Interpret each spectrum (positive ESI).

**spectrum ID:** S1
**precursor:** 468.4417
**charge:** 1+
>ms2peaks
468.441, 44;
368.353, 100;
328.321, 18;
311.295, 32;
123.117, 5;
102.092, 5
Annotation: Likely formula C29H57NO3 ([M+H]+, ion C29H58NO3+). Likely class: Fatty Acyls. (p = 0.93). RT 51.2 min.
Peak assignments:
- 468.441: precursor
- 368.353: C23H46NO2+ loss of C6H12O
- 328.321: C20H42NO2+ loss of C9H16O
- 311.295: C20H39O2+ loss of C9H19NO
- 123.117: C9H15+
- 102.092: C5H12NO+
Structure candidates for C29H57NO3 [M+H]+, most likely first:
- CCCCCCCCCCCCCCCCCC(=O)OCCN1C(C)(C)CC(O)CC1(C)C: 0.52
- other: 0.48

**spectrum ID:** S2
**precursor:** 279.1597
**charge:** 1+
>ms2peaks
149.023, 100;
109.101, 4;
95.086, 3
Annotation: Level 3: C16H22O4 | [M+H]+ | Dibutyl phthalate or isomer | CCCCOC(=O)c1ccccc1C(=O)OCCCC. Belongs to Benzene and substituted derivatives. RT 47.9 min.
Peak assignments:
- 149.023: C8H5O3+ loss of C8H18O
- 109.101: C8H13+ loss of C8H10O4
- 95.086: C7H11+ loss of C9H12O4

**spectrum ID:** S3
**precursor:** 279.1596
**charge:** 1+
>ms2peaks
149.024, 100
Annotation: Level 2: Dibutyl phthalate | C16H22O4 | [M+H]+ | CCCCOC(=O)c1ccccc1C(=O)OCCCC Stereochemistry is not determined. Class: Benzenoids > Benzene and substituted derivatives. RT 52.2 min.
Peak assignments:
- 149.024: C8H5O3+ loss of C8H18O

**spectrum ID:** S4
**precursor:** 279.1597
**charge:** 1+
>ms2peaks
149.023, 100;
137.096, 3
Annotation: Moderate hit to Dibutyl phthalate, CCCCOC(=O)c1ccccc1C(=O)OCCCC; C16H22O4 as [M+H]+. The formula is firmer than the structure. Class: Benzene and substituted derivatives. RT 48.9 min.
Peak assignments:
- 149.023: C8H5O3+ loss of C8H18O
- 137.096: C9H13O+ loss of C7H10O3

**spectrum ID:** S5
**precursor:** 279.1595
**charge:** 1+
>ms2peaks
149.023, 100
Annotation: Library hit: Dibutyl phthalate; C16H22O4; [M+H]+; CCCCOC(=O)c1ccccc1C(=O)OCCCC. A positional isomer or stereoisomer could give the same spectrum. Compound class: Benzene and substituted derivatives. RT 51.0 min.
Peak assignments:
- 149.023: C8H5O3+ loss of C8H18O

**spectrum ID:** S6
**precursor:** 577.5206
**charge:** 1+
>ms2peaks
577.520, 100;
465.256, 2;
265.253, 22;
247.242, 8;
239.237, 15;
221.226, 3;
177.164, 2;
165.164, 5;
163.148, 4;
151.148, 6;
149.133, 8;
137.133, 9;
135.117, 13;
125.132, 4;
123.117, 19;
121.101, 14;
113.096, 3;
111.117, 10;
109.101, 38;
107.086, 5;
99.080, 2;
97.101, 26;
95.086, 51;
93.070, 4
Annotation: The ion is C37H69O4+. Likely class: Glycerolipids. (p = 1.00). RT 48.7 min.
Peak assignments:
- 577.520: precursor
- 265.253: C18H33O+
- 247.242: C18H31+
- 239.237: C16H31O+
- 221.226: C16H29+
- 165.164: C12H21+
- 163.148: C12H19+
- 151.148: C11H19+
- 149.133: C11H17+
- 137.133: C10H17+
- 135.117: C10H15+
- 125.132: C9H17+
- 123.117: C9H15+
- 121.101: C9H13+
- 113.096: C7H13O+
- 111.117: C8H15+
- 109.101: C8H13+
- 107.086: C8H11+
- 97.101: C7H13+
- 95.086: C7H11+
- 93.070: C7H9+

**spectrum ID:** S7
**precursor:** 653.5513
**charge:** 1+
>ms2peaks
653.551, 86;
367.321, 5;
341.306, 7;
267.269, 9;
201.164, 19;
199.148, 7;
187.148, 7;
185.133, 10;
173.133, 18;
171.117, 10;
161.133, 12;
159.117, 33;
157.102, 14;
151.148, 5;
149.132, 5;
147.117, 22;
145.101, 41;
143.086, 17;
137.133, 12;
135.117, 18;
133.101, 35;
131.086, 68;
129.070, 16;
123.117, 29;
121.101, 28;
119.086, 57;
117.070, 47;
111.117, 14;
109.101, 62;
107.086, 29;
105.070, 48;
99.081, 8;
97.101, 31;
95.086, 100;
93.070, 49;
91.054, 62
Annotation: The ion is C43H73O4+. Likely class: Glycerolipids. (p = 0.98). RT 50.7 min.
Peak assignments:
- 653.551: precursor
- 367.321: C23H43O3+
- 341.306: C21H41O3+
- 267.269: C18H35O+
- 201.164: C15H21+
- 199.148: C15H19+
- 187.148: C14H19+
- 185.133: C14H17+
- 173.133: C13H17+
- 171.117: C13H15+
- 161.133: C12H17+
- 159.117: C12H15+
- 157.102: C12H13+
- 151.148: C11H19+
- 149.132: C11H17+
- 147.117: C11H15+
- 145.101: C11H13+
- 143.086: C11H11+
- 137.133: C10H17+
- 135.117: C10H15+
- 133.101: C10H13+
- 131.086: C10H11+
- 129.070: C10H9+
- 123.117: C9H15+
- 121.101: C9H13+
- 119.086: C9H11+
- 117.070: C9H9+
- 111.117: C8H15+
- 109.101: C8H13+
- 107.086: C8H11+
- 105.070: C8H9+
- 99.081: C6H11O+
- 97.101: C7H13+
- 95.086: C7H11+
- 93.070: C7H9+
- 91.054: C7H7+

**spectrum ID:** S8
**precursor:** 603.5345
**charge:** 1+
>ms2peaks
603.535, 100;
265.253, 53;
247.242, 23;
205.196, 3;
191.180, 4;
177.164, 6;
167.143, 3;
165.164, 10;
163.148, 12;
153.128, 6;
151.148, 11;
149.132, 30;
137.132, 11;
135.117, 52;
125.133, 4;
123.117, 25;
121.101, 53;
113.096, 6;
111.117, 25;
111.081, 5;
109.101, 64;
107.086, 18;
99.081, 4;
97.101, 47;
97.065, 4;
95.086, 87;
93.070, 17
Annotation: Likely formula C39H72O5 ([M+H-H2O]+, ion C39H71O4+). Likely class: Glycerolipids. (p = 0.96). RT 49.5 min.
Peak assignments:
- 603.535: precursor
- 265.253: C18H33O+
- 247.242: C18H31+
- 191.180: C14H23+
- 177.164: C13H21+
- 165.164: C12H21+
- 163.148: C12H19+
- 153.128: C10H17O+
- 151.148: C11H19+
- 149.132: C11H17+
- 137.132: C10H17+
- 135.117: C10H15+
- 125.133: C9H17+
- 123.117: C9H15+
- 121.101: C9H13+
- 113.096: C7H13O+
- 111.117: C8H15+
- 111.081: C7H11O+
- 109.101: C8H13+
- 107.086: C8H11+
- 99.081: C6H11O+
- 97.101: C7H13+
- 97.065: C6H9O+
- 95.086: C7H11+
- 93.070: C7H9+

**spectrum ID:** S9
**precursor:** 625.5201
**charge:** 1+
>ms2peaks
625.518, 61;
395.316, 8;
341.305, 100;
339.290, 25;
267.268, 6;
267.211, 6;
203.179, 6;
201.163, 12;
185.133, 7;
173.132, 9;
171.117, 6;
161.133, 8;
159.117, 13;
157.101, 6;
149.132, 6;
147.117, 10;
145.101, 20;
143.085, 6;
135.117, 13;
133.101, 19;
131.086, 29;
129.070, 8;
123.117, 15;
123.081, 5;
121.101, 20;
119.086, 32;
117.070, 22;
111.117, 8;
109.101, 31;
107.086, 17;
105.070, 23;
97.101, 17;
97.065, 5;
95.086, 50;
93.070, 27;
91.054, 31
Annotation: Likely formula C41H70O5 ([M+H-H2O]+, ion C41H69O4+). Likely class: Glycerolipids. (p = 0.95). RT 47.7 min.
Peak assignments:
- 625.518: precursor
- 395.316: C24H43O4+
- 341.305: C21H41O3+
- 339.290: C21H39O3+
- 267.268: C18H35O+
- 267.211: C20H27+
- 203.179: C15H23+
- 201.163: C15H21+
- 185.133: C14H17+
- 173.132: C13H17+
- 171.117: C13H15+
- 161.133: C12H17+
- 159.117: C12H15+
- 157.101: C12H13+
- 149.132: C11H17+
- 147.117: C11H15+
- 145.101: C11H13+
- 143.085: C11H11+
- 135.117: C10H15+
- 133.101: C10H13+
- 131.086: C10H11+
- 129.070: C10H9+
- 123.117: C9H15+
- 123.081: C8H11O+
- 121.101: C9H13+
- 119.086: C9H11+
- 117.070: C9H9+
- 111.117: C8H15+
- 109.101: C8H13+
- 107.086: C8H11+
- 105.070: C8H9+
- 97.101: C7H13+
- 97.065: C6H9O+
- 95.086: C7H11+
- 93.070: C7H9+
- 91.054: C7H7+

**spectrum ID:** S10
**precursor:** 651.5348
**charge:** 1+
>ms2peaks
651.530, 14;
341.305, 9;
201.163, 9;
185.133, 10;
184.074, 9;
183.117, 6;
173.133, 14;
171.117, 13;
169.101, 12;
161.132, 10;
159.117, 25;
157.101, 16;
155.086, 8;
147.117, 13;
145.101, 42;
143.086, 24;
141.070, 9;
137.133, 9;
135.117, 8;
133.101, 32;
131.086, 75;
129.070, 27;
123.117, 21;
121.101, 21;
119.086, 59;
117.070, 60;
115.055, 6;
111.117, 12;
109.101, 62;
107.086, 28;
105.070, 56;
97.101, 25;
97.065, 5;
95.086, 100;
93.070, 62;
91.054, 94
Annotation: Likely formula C43H72O5 ([M+H-H2O]+, ion C43H71O4+). Likely class: Glycerolipids. (p = 0.95). RT 49.6 min.
Peak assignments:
- 651.530: precursor
- 341.305: C21H41O3+
- 201.163: C15H21+
- 185.133: C14H17+
- 183.117: C14H15+
- 173.133: C13H17+
- 171.117: C13H15+
- 169.101: C13H13+
- 161.132: C12H17+
- 159.117: C12H15+
- 157.101: C12H13+
- 155.086: C12H11+
- 147.117: C11H15+
- 145.101: C11H13+
- 143.086: C11H11+
- 141.070: C11H9+
- 137.133: C10H17+
- 135.117: C10H15+
- 133.101: C10H13+
- 131.086: C10H11+
- 129.070: C10H9+
- 123.117: C9H15+
- 121.101: C9H13+
- 119.086: C9H11+
- 117.070: C9H9+
- 115.055: C9H7+
- 111.117: C8H15+
- 109.101: C8H13+
- 107.086: C8H11+
- 105.070: C8H9+
- 97.101: C7H13+
- 97.065: C6H9O+
- 95.086: C7H11+
- 93.070: C7H9+
- 91.054: C7H7+

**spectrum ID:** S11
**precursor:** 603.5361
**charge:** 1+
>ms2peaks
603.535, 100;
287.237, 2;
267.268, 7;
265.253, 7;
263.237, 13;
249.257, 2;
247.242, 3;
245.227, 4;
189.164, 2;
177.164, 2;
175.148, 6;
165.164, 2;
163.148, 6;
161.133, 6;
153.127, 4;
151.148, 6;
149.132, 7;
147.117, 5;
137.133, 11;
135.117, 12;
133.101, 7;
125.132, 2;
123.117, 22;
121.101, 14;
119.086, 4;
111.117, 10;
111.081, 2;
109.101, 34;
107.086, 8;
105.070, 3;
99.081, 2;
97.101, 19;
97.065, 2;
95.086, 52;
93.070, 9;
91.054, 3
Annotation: Likely formula C39H72O5 ([M+H-H2O]+, ion C39H71O4+). Likely class: Glycerolipids. (p = 0.92). RT 50.6 min.
Peak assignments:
- 603.535: precursor
- 267.268: C18H35O+
- 265.253: C18H33O+
- 263.237: C18H31O+
- 247.242: C18H31+
- 245.227: C18H29+
- 189.164: C14H21+
- 175.148: C13H19+
- 163.148: C12H19+
- 161.133: C12H17+
- 153.127: C10H17O+
- 151.148: C11H19+
- 149.132: C11H17+
- 147.117: C11H15+
- 137.133: C10H17+
- 135.117: C10H15+
- 133.101: C10H13+
- 123.117: C9H15+
- 121.101: C9H13+
- 119.086: C9H11+
- 111.117: C8H15+
- 109.101: C8H13+
- 107.086: C8H11+
- 105.070: C8H9+
- 97.101: C7H13+
- 95.086: C7H11+
- 93.070: C7H9+
- 91.054: C7H7+

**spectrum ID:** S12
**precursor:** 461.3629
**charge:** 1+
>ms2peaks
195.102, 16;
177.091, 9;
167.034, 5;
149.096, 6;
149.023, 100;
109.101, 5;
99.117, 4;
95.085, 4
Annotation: Ion formula probably C29H49O4+. (p = 0.88). RT 50.3 min.
Peak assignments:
- 195.102: C11H15O3+
- 177.091: C11H13O2+
- 167.034: C8H7O4+
- 149.096: C10H13O+
- 149.023: C8H5O3+
- 109.101: C8H13+
- 99.117: C7H15+
- 95.085: C7H11+

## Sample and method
Organism: Homo sapiens
Mass spectrometer: LTQ Orbitrap Velos
Study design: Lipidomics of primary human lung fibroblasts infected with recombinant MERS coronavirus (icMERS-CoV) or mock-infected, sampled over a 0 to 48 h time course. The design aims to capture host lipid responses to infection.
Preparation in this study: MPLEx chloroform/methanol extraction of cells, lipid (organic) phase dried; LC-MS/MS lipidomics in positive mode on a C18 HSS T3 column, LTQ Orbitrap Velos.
Material: primary lung fibroblasts
Method: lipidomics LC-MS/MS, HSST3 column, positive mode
Time: 0 h
Treatment: icMERS-CoV infection
Study: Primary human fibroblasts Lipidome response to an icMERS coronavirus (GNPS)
